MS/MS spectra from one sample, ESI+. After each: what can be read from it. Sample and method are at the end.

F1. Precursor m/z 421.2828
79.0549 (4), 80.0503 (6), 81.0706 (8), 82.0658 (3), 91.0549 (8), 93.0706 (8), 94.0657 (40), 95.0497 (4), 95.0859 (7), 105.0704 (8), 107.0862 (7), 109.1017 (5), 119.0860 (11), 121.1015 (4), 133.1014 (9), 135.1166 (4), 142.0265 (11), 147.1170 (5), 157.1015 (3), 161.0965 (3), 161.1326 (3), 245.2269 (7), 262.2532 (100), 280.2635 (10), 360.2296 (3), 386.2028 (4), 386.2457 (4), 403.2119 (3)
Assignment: Ion C20H42N2O5P+, likely [M+H]+ of C20H41N2O5P; structure open. (p = 0.96). Retention 520 s.
Assigned peaks: 79.0549 C6H7+; 80.0503 C5H6N+; 81.0706 C6H9+; 91.0549 C7H7+; 93.0706 C7H9+; 94.0657 C6H8N+; 95.0859 C7H11+; 105.0704 C8H9+; 107.0862 C8H11+; 109.1017 C8H13+; 119.0860 C9H11+; 133.1014 C10H13+; 135.1166 C10H15+; 142.0265 C2H9NO4P+; 147.1170 C11H15+; 245.2269 C18H29+; 262.2532 C18H32N+
Structure candidates for C20H41N2O5P [M+H]+, most likely first: CCCCCCCCCC=CCCC=CC(O)C(N)COP(=O)(O)OCCN (in silico), p=0.16; not listed, p=0.84

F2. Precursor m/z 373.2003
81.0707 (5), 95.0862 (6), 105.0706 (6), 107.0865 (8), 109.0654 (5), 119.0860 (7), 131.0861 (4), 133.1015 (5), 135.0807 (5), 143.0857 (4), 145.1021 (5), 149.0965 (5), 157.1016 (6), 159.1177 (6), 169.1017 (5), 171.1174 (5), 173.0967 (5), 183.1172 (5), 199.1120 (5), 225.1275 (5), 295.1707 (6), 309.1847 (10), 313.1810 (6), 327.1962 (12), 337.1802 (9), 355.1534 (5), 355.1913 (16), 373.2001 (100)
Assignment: Ion formula C22H29O5+; adduct and structure open. (p = 1.00). Retention 528 s.
Assigned peaks: 81.0707 C6H9+; 95.0862 C7H11+; 105.0706 C8H9+; 107.0865 C8H11+; 109.0654 C7H9O+; 119.0860 C9H11+; 131.0861 C10H11+; 133.1015 C10H13+; 135.0807 C9H11O+; 143.0857 C11H11+; 149.0965 C10H13O+; 157.1016 C12H13+; 159.1177 C12H15+; 169.1017 C13H13+; 171.1174 C13H15+; 173.0967 C12H13O+; 183.1172 C14H15+; 199.1120 C14H15O+; 225.1275 C16H17O+; 295.1707 C20H23O2+; 313.1810 C20H25O3+; 327.1962 C21H27O3+; 337.1802 C22H25O3+; 355.1913 C22H27O4+; 373.2001 C22H29O5+ (precursor)

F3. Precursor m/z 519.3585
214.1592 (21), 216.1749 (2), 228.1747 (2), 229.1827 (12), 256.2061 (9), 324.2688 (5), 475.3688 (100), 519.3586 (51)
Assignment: Ion C33H47N2O3+, likely [M+H]+ of C33H46N2O3; structure open. (p = 0.73). Retention 525 s.
Assigned peaks: 214.1592 C15H20N+; 229.1827 C16H23N+•; 256.2061 C18H26N+; 475.3688 C32H47N2O+; 519.3586 C33H47N2O3+ (precursor)

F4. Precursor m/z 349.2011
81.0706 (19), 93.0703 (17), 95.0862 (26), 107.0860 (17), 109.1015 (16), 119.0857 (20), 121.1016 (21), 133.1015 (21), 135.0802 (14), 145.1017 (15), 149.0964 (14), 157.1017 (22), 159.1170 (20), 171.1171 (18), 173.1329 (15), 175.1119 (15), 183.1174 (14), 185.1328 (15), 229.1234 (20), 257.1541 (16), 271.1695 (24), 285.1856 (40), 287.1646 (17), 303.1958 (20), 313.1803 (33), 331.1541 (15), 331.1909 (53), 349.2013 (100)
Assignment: Ion C20H29O5+, likely [M+H]+ of C20H28O5; structure open. (p = 0.77). Retention 529 s.
Assigned peaks: 81.0706 C6H9+; 93.0703 C7H9+; 95.0862 C7H11+; 107.0860 C8H11+; 109.1015 C8H13+; 119.0857 C9H11+; 121.1016 C9H13+; 133.1015 C10H13+; 135.0802 C9H11O+; 149.0964 C10H13O+; 157.1017 C12H13+; 159.1170 C12H15+; 171.1171 C13H15+; 173.1329 C13H17+; 175.1119 C12H15O+; 183.1174 C14H15+; 185.1328 C14H17+; 229.1234 C15H17O2+; 257.1541 C17H21O2+; 271.1695 C18H23O2+; 285.1856 C19H25O2+; 287.1646 C18H23O3+; 303.1958 C19H27O3+; 313.1803 C20H25O3+; 331.1909 C20H27O4+; 349.2013 C20H29O5+ (precursor)

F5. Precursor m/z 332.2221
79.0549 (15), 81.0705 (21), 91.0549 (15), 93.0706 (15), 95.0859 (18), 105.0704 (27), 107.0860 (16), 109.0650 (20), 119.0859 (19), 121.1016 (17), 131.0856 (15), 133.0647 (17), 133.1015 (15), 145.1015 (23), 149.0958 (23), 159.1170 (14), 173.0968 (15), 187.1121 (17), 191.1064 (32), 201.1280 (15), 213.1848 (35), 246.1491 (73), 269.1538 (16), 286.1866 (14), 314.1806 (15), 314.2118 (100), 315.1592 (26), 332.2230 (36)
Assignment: Ion formula C20H30NO3+; adduct and structure open. (p = 1.00). Retention 518 s.
Assigned peaks: 79.0549 C6H7+; 81.0705 C6H9+; 91.0549 C7H7+; 93.0706 C7H9+; 95.0859 C7H11+; 105.0704 C8H9+; 107.0860 C8H11+; 109.0650 C7H9O+; 119.0859 C9H11+; 121.1016 C9H13+; 131.0856 C10H11+; 133.0647 C9H9O+; 133.1015 C10H13+; 149.0958 C10H13O+; 159.1170 C12H15+; 173.0968 C12H13O+; 187.1121 C13H15O+; 191.1064 C12H15O2+; 201.1280 C14H17O+; 213.1848 C13H25O2+; 246.1491 C15H20NO2+; 269.1538 C18H21O2+; 314.2118 C20H28NO2+; 332.2230 C20H30NO3+ (precursor)

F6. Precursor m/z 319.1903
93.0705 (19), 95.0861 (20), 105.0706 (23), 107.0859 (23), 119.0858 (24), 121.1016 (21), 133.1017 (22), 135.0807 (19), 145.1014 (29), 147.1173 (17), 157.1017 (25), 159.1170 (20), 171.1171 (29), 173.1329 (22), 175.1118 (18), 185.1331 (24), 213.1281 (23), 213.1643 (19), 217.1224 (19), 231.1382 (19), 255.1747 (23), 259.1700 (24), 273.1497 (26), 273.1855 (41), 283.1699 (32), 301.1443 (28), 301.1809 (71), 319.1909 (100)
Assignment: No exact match. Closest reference: parthenolide, C=C1C(=O)OC2C1CCC(C)=CCCC1(C)OC21 ([M+H]+ 249.1485), shifted by +70.0419 (+C4H6O). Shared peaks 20, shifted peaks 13. Likely C19H26O4, observed as [M+H]+. The link is tentative. Retention 524 s.
Assigned peaks: 93.0705 C7H9+; 95.0861 C7H11+; 105.0706 C8H9+; 107.0859 C8H11+; 119.0858 C9H11+; 121.1016 C9H13+; 133.1017 C10H13+; 147.1173 C11H15+; 157.1017 C12H13+; 159.1170 C12H15+; 171.1171 C13H15+; 175.1118 C12H15O+; 185.1331 C14H17+; 213.1281 C15H17O+; 217.1224 C14H17O2+; 231.1382 C15H19O2+; 255.1747 C18H23O+; 259.1700 C17H23O2+; 273.1497 C17H21O3+; 273.1855 C18H25O2+; 283.1699 C19H23O2+; 301.1809 C19H25O3+; 319.1909 C19H27O4+ (precursor)

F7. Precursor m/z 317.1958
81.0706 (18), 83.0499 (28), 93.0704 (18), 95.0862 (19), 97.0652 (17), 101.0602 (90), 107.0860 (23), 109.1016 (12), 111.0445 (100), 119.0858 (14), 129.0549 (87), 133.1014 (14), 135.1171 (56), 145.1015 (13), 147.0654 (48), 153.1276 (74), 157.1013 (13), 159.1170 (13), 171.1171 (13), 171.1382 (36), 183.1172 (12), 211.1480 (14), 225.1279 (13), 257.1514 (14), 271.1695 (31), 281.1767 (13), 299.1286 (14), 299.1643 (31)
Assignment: Ion C16H29O6+, likely [M+H]+ of C16H28O6; structure open. (p = 0.96). Retention 511 s.
Assigned peaks: 81.0706 C6H9+; 83.0499 C5H7O+; 93.0704 C7H9+; 95.0862 C7H11+; 97.0652 C6H9O+; 101.0602 C5H9O2+; 107.0860 C8H11+; 109.1016 C8H13+; 111.0445 C6H7O2+; 119.0858 C9H11+; 129.0549 C6H9O3+; 133.1014 C10H13+; 135.1171 C10H15+; 147.0654 C6H11O4+; 153.1276 C10H17O+; 157.1013 C12H13+; 159.1170 C12H15+; 171.1171 C13H15+; 171.1382 C10H19O2+; 183.1172 C14H15+; 281.1767 C16H25O4+

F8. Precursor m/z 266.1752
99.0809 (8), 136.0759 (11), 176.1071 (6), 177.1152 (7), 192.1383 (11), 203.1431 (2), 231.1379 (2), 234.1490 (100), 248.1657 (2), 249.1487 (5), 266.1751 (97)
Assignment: Ion formula C15H24NO3+; adduct and structure open. (p = 1.00). Retention 511 s.
Assigned peaks: 99.0809 C6H11O+; 136.0759 C8H10NO+; 176.1071 C11H14NO+; 192.1383 C12H18NO+; 234.1490 C14H20NO2+; 249.1487 C15H21O3+; 266.1751 C15H24NO3+ (precursor)

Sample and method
Source given for the study: environmental samples
Mass spectrometer: Q Exactive
Preparation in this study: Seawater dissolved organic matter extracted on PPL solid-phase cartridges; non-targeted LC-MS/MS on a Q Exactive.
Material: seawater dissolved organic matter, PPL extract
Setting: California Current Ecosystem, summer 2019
Extract: PPL solid-phase extraction
Title: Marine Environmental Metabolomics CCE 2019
